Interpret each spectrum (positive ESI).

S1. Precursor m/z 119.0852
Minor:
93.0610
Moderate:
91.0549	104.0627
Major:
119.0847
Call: Ion formula C9H11+; adduct and structure open. Confidence 1.00. Elutes at 6.1 min.
Assigned peaks: 91.0549 C7H7+ (C2H4 lost) | 104.0627 C8H8+• | 119.0847 C9H11+ (precursor)

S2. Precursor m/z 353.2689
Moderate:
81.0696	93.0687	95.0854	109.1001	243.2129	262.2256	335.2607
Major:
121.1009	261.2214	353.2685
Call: Ion formula C21H37O4+; adduct and structure open. Class: Fatty Acyls. Confidence 1.00. Elutes at 6.2 min.
Assigned peaks: 81.0696 C6H9+ | 95.0854 C7H11+ | 121.1009 C9H13+ | 261.2214 C18H29O+ (C3H8O3 lost)

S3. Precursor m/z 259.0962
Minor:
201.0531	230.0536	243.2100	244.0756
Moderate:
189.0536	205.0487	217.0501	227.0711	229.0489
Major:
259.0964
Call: Likely formula C15H14O4 ([M+H]+, ion C15H15O4+). Confidence 0.87. Elutes at 6.2 min.
Structure candidates for C15H14O4 [M+H]+, most likely first: Xanthoxyletin, COc1c2c(cc3oc(=O)ccc13)OC(C)(C)C=C2 0.24 | 5-Methoxyseselin, COc1cc2c(c3oc(=O)ccc13)C=CC(C)(C)O2 0.07 | other 0.69
Assigned peaks: 189.0536 C11H9O3+ (C4H6O lost) | 205.0487 C11H9O4+ (C4H6 lost) | 217.0501 C12H9O4+ (C3H6 lost) | 227.0711 C14H11O3+ (CH4O lost) | 229.0489 C13H9O4+ (C2H6 lost) | 259.0964 C15H15O4+ (precursor)

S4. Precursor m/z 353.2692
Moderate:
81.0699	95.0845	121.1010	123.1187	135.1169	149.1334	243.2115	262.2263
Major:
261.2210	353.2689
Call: Ion formula C21H37O4+; adduct and structure open. Class: Fatty Acyls. Confidence 1.00. Elutes at 6.2 min.
Assigned peaks: 81.0699 C6H9+ | 121.1010 C9H13+ | 135.1169 C10H15+ | 149.1334 C11H17+ | 243.2115 C18H27+ | 261.2210 C18H29O+ (C3H8O3 lost) | 353.2689 C21H37O4+ (precursor)

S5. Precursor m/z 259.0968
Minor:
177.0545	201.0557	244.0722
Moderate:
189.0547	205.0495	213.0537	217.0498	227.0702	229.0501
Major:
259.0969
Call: Ion formula C15H15O4+; adduct and structure open. Class: Coumarins and derivatives. Confidence 1.00. Elutes at 6.3 min.
Assigned peaks: 177.0545 C10H9O3+ (C5H6O lost) | 189.0547 C11H9O3+ (C4H6O lost) | 205.0495 C11H9O4+ (C4H6 lost) | 213.0537 C13H9O3+ (C2H6O lost) | 217.0498 C12H9O4+ (C3H6 lost) | 227.0702 C14H11O3+ (CH4O lost) | 229.0501 C13H9O4+ (C2H6 lost) | 244.0722 C14H12O4+• | 259.0969 C15H15O4+ (precursor)

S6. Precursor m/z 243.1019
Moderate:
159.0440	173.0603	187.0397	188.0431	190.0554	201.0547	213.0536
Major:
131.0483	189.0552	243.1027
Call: Ion formula C15H15O3+; adduct and structure open. Class: Coumarins and derivatives. Confidence 1.00. Elutes at 6.3 min.
Assigned peaks: 131.0483 C9H7O+ | 159.0440 C10H7O2+ (C5H8O lost) | 173.0603 C11H9O2+ (C4H6O lost) | 187.0397 C11H7O3+ (C4H8 lost) | 189.0552 C11H9O3+ (C4H6 lost) | 201.0547 C12H9O3+ (C3H6 lost) | 213.0536 C13H9O3+ (C2H6 lost) | 243.1027 C15H15O3+ (precursor)

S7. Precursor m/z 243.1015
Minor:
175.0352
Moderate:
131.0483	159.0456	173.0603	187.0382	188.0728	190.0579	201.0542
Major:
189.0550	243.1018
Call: Ion formula C15H15O3+; adduct and structure open. Class: Coumarins and derivatives. Confidence 1.00. Elutes at 6.3 min.
Assigned peaks: 131.0483 C9H7O+ | 173.0603 C11H9O2+ (C4H6O lost) | 187.0382 C11H7O3+ (C4H8 lost) | 189.0550 C11H9O3+ (C4H6 lost) | 201.0542 C12H9O3+ (C3H6 lost) | 243.1018 C15H15O3+ (precursor)

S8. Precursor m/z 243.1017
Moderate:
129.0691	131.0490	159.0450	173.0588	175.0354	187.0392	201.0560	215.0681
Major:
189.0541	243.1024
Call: Ion formula C15H15O3+; adduct and structure open. Class: Coumarins and derivatives. Confidence 1.00. Elutes at 6.3 min.
Assigned peaks: 129.0691 C10H9+ | 131.0490 C9H7O+ | 159.0450 C10H7O2+ (C5H8O lost) | 173.0588 C11H9O2+ (C4H6O lost) | 187.0392 C11H7O3+ (C4H8 lost) | 189.0541 C11H9O3+ (C4H6 lost) | 243.1024 C15H15O3+ (precursor)

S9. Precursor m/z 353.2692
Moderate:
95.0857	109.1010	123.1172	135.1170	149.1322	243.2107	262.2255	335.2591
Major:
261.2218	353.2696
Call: Ion formula C21H37O4+; adduct and structure open. Class: Fatty Acyls. Confidence 1.00. Elutes at 6.3 min.
Assigned peaks: 95.0857 C7H11+ | 109.1010 C8H13+ | 123.1172 C9H15+ | 135.1170 C10H15+ | 149.1322 C11H17+ | 243.2107 C18H27+ | 261.2218 C18H29O+ (C3H8O3 lost) | 335.2591 C21H35O3+ (H2O lost) | 353.2696 C21H37O4+ (precursor)

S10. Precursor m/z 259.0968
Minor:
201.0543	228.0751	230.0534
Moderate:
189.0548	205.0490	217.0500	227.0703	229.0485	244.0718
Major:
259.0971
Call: Ion formula C15H15O4+; adduct and structure open. Confidence 1.00. Elutes at 6.3 min.
Assigned peaks: 189.0548 C11H9O3+ (C4H6O lost) | 201.0543 C12H9O3+ (C3H6O lost) | 205.0490 C11H9O4+ (C4H6 lost) | 217.0500 C12H9O4+ (C3H6 lost) | 227.0703 C14H11O3+ (CH4O lost) | 229.0485 C13H9O4+ (C2H6 lost) | 244.0718 C14H12O4+• | 259.0971 C15H15O4+ (precursor)

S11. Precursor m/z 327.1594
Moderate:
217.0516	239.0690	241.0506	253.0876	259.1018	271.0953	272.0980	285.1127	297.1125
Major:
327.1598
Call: Likely formula C20H22O4 ([M+H]+, ion C20H23O4+). Confidence 0.95. Elutes at 6.4 min.
Structure candidates for C20H22O4 [M+H]+, most likely first: Dentatin, C=CC(C)(C)c1c2c(c(OC)c3ccc(=O)oc13)C=CC(C)(C)O2 0.29 | C=CC(C)(C)c1c(OC)c2c(c3ccc(=O)oc13)OC(C)(C)C=C2 0.17 | other 0.54
Assigned peaks: 239.0690 C15H11O3+ (C5H12O lost) | 241.0506 C14H9O4+ (C6H14 lost) | 271.0953 C16H15O4+ (C4H8 lost) | 285.1127 C17H17O4+ (C3H6 lost) | 297.1125 C18H17O4+ (C2H6 lost) | 327.1598 C20H23O4+ (precursor)

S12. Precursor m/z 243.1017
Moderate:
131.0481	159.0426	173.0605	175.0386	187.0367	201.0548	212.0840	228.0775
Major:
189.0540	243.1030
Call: Ion formula C15H15O3+; adduct and structure open. Class: Coumarins and derivatives. Confidence 1.00. Elutes at 6.4 min.
Assigned peaks: 131.0481 C9H7O+ | 173.0605 C11H9O2+ (C4H6O lost) | 175.0386 C10H7O3+ (C5H8 lost) | 189.0540 C11H9O3+ (C4H6 lost) | 201.0548 C12H9O3+ (C3H6 lost) | 243.1030 C15H15O3+ (precursor)

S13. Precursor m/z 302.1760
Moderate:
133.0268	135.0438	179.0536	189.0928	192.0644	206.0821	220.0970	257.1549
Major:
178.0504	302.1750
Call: Likely formula C18H23NO3 ([M+H]+, ion C18H24NO3+). Class: Prenol lipids. Confidence 0.97. Elutes at 6.6 min.
Assigned peaks: 135.0438 C8H7O2+ | 178.0504 C9H8NO3+ | 206.0821 C11H12NO3+ (C7H12 lost) | 220.0970 C12H14NO3+ (C6H10 lost) | 257.1549 C17H21O2+ (CH3NO lost) | 302.1750 C18H24NO3+ (precursor)

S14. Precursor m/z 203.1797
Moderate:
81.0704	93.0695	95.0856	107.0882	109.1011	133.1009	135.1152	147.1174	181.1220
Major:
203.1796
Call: Ion formula C15H23+; adduct and structure open. Confidence 1.00. Elutes at 6.7 min.
Structure candidates for C15H24O [M+H-H2O]+, most likely first: C=C1CCC(C(C)C)=CC2C1CCC2(C)O 0.18 | other 0.82
Assigned peaks: 81.0704 C6H9+ | 93.0695 C7H9+ | 95.0856 C7H11+ | 109.1011 C8H13+ (C7H10 lost) | 133.1009 C10H13+ (C5H10 lost) | 147.1174 C11H15+ (C4H8 lost) | 203.1796 C15H23+ (precursor)

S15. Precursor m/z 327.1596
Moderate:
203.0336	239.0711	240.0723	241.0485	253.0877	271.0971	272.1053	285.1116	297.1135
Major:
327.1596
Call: Ion formula C20H23O4+; adduct and structure open. Confidence 1.00. Elutes at 6.7 min.
Assigned peaks: 203.0336 C11H7O4+ | 239.0711 C15H11O3+ (C5H12O lost) | 241.0485 C14H9O4+ (C6H14 lost) | 271.0971 C16H15O4+ (C4H8 lost) | 272.1053 C16H16O4+• | 285.1116 C17H17O4+ (C3H6 lost) | 297.1135 C18H17O4+ (C2H6 lost) | 327.1596 C20H23O4+ (precursor)

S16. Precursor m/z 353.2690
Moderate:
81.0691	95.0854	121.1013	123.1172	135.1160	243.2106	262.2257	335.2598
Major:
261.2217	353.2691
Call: Ion formula C21H37O4+; adduct and structure open. Class: Fatty Acyls. Confidence 1.00. Elutes at 6.8 min.
Assigned peaks: 81.0691 C6H9+ | 95.0854 C7H11+ | 121.1013 C9H13+ | 123.1172 C9H15+ | 135.1160 C10H15+ | 243.2106 C18H27+ | 261.2217 C18H29O+ (C3H8O3 lost) | 335.2598 C21H35O3+ (H2O lost) | 353.2691 C21H37O4+ (precursor)

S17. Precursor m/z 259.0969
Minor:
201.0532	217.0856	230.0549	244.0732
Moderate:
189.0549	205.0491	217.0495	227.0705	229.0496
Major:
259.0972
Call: Ion formula C15H15O4+; adduct and structure open. Class: Coumarins and derivatives. Confidence 1.00. Elutes at 6.9 min.
Assigned peaks: 189.0549 C11H9O3+ (C4H6O lost) | 205.0491 C11H9O4+ (C4H6 lost) | 217.0495 C12H9O4+ (C3H6 lost) | 217.0856 C13H13O3+ (C2H2O lost) | 227.0705 C14H11O3+ (CH4O lost) | 229.0496 C13H9O4+ (C2H6 lost) | 244.0732 C14H12O4+• | 259.0972 C15H15O4+ (precursor)

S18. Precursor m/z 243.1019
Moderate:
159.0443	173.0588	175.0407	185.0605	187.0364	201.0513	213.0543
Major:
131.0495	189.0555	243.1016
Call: Ion formula C15H15O3+; adduct and structure open. Class: Coumarins and derivatives. Confidence 1.00. Elutes at 7.0 min.
Assigned peaks: 131.0495 C9H7O+ | 159.0443 C10H7O2+ (C5H8O lost) | 173.0588 C11H9O2+ (C4H6O lost) | 185.0605 C12H9O2+ (C3H6O lost) | 189.0555 C11H9O3+ (C4H6 lost) | 213.0543 C13H9O3+ (C2H6 lost) | 243.1016 C15H15O3+ (precursor)

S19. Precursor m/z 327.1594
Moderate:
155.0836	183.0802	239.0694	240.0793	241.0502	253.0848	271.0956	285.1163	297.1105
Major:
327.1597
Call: Likely formula C20H22O4 ([M+H]+, ion C20H23O4+). Confidence 0.97. Elutes at 7.0 min.
Structure candidates for C20H22O4 [M+H]+, most likely first: Dentatin, C=CC(C)(C)c1c2c(c(OC)c3ccc(=O)oc13)C=CC(C)(C)O2 0.29 | C=CC(C)(C)c1c(OC)c2c(c3ccc(=O)oc13)OC(C)(C)C=C2 0.17 | other 0.54
Assigned peaks: 183.0802 C13H11O+ | 239.0694 C15H11O3+ (C5H12O lost) | 240.0793 C15H12O3+• | 241.0502 C14H9O4+ (C6H14 lost) | 253.0848 C16H13O3+ (C4H10O lost) | 271.0956 C16H15O4+ (C4H8 lost) | 327.1597 C20H23O4+ (precursor)

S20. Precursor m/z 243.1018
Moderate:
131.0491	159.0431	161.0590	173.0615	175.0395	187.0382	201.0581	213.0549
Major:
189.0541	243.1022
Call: Ion formula C15H15O3+; adduct and structure open. Class: Coumarins and derivatives. Confidence 1.00. Elutes at 7.0 min.
Assigned peaks: 131.0491 C9H7O+ | 159.0431 C10H7O2+ (C5H8O lost) | 161.0590 C10H9O2+ (C5H6O lost) | 175.0395 C10H7O3+ (C5H8 lost) | 187.0382 C11H7O3+ (C4H8 lost) | 189.0541 C11H9O3+ (C4H6 lost) | 213.0549 C13H9O3+ (C2H6 lost) | 243.1022 C15H15O3+ (precursor)

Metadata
Organism or sample type: Citrus sinensis
Mass spectrometer: maXis 4G
Study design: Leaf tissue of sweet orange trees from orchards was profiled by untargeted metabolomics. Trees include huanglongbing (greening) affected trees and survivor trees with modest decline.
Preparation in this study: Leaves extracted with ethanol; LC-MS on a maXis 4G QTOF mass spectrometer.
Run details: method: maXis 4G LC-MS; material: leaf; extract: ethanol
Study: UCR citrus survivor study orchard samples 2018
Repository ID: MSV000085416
